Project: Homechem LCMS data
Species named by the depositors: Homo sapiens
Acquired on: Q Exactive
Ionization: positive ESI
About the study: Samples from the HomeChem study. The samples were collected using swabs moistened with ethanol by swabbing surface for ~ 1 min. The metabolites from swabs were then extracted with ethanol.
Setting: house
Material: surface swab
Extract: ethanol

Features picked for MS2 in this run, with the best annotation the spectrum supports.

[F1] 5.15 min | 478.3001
strong (>30%): 97.101 [C7H13+] 125.096 [C8H13O+] 189.112 [C9H17O4+] 227.128 [C12H19O4+] 245.138 [C12H21O5+] 273.170 [C14H25O5+] 443.264 [C23H39O8+]
medium (5-30%): 83.086 [C6H11+] 107.085 [C8H11+] 135.080 153.091 [C9H13O2+] 171.101 [C9H15O3+] 217.143 [C11H21O4+] 397.223 [C21H33O7+]
Annotation: Likely formula C23H40O9 ([M+NH4]+, ion C23H44NO9+). Estimated probability 0.99.
Structure candidates for C23H40O9 [M+NH4]+, most likely first: 8% CCOC(=O)CCCCCCCC(=O)OCC(O)COC(=O)CCCCCCCC(=O)O (in silico) | 6% CCOC(=O)CCCCCCCC(=O)OCC(CO)OC(=O)CCCCCCCC(=O)O (in silico) | 3% CCOC(=O)CCCCCCCC(=O)OC(CO)COC(=O)CCCCCCCC(=O)O (in silico) | 83% not listed

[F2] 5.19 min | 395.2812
strong (>30%): 81.070 [C6H9+] 93.070 [C7H9+] 95.086 [C7H11+] 97.065 [C6H9O+] 99.044 [C5H7O2+] 107.086 [C8H11+] 109.101 [C8H13+] 119.086 [C9H11+] 121.101 [C9H13+] 123.081 125.096 [C8H13O+] 133.101 [C10H13+]
medium (5-30%): 109.065 [C7H9O+] 189.127 [C13H17O+]
Annotation: Ion formula C23H39O5+; adduct and structure open. Estimated probability 0.98.

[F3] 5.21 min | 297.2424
strong (>30%): 81.070 [C6H9+] 95.086 [C7H11+] 107.086 [C8H11+] 109.101 [C8H13+] 121.101 [C9H13+] 261.221 [C18H29O+] 279.232 [C18H31O2+]
medium (5-30%): 83.086 [C6H11+] 93.070 [C7H9+] 99.080 [C6H11O+] 135.117 [C10H15+] 147.117 [C11H15+] 149.132 [C11H17+] 297.243 [C18H33O3+ precursor]
Annotation: Ion formula C18H33O3+; adduct and structure open. Estimated probability 1.00.

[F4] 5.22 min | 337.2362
strong (>30%): 337.234 [C20H33O4+ precursor]
medium (5-30%): 81.070 [C6H9+] 93.070 [C7H9+] 95.085 [C7H11+] 107.085 [C8H11+] 109.101 [C8H13+] 119.085 [C9H11+] 121.101 [C9H13+] 123.080 151.112 [C10H15O+] 165.091 [C10H13O2+] 193.123 [C12H17O2+] 209.117 291.195
Annotation: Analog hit: FA 18:3;O2 | [M+H-H2O]+ | delta +44.0262 | +C2H4O. That gives C20H33O4+. The link is tentative.

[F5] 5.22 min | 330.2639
strong (>30%): 79.054 [C6H7+] 81.070 [C6H9+] 83.086 [C6H11+] 93.070 [C7H9+] 95.086 [C7H11+] 107.086 [C8H11+] 109.101 [C8H13+] 119.086 [C9H11+] 121.101 [C9H13+] 155.107 [C9H15O2+] 172.133 [C9H18NO2+] 173.117 [C9H17O3+] 277.216 [C18H29O2+]
medium (5-30%): 295.227 [C18H31O3+]
Annotation: Ion formula C18H36NO4+; adduct and structure open. Estimated probability 1.00.

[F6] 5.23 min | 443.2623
strong (>30%): 97.101 [C7H13+] 107.086 [C8H11+] 125.096 [C8H13O+] 443.266 [C23H39O8+ precursor]
medium (5-30%): 79.054 [C6H7+] 83.086 [C6H11+] 93.070 [C7H9+] 109.101 [C8H13+] 135.080 153.091 [C9H13O2+] 171.102 [C9H15O3+] 189.112 [C9H17O4+] 217.143 [C11H21O4+] 227.128 [C12H19O4+]
Annotation: Ion formula C23H39O8+; adduct and structure open. Estimated probability 0.94.

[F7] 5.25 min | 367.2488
strong (>30%): 293.211 [C18H29O3+]
medium (5-30%): 79.054 [C6H7+] 81.070 [C6H9+] 93.070 [C7H9+] 95.086 [C7H11+] 97.101 [C7H13+] 99.080 107.086 [C8H11+] 109.101 [C8H13+] 125.096 [C8H13O+] 151.112 [C10H15O+] 177.127 [C12H17O+] 275.201 [C18H27O2+] 367.248 [C21H35O5+ precursor]
Annotation: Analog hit: FA 18:2;O3 | [M+H-H2O]+ | delta +56.0262 | +C3H4O. Ion formula C21H35O5+. The scaffold is a hypothesis.

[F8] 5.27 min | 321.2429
strong (>30%): 81.070 [C6H9+] 93.070 [C7H9+] 95.086 [C7H11+] 107.086 [C8H11+] 321.243 [C20H33O3+ precursor]
medium (5-30%): 79.054 [C6H7+] 105.070 [C8H9+] 109.101 [C8H13+] 119.086 [C9H11+] 121.101 [C9H13+] 133.101 [C10H13+] 135.117 [C10H15+] 147.117 [C11H15+] 161.133 [C12H17+]
Annotation: Ion formula C20H33O3+; adduct and structure open. Estimated probability 1.00.
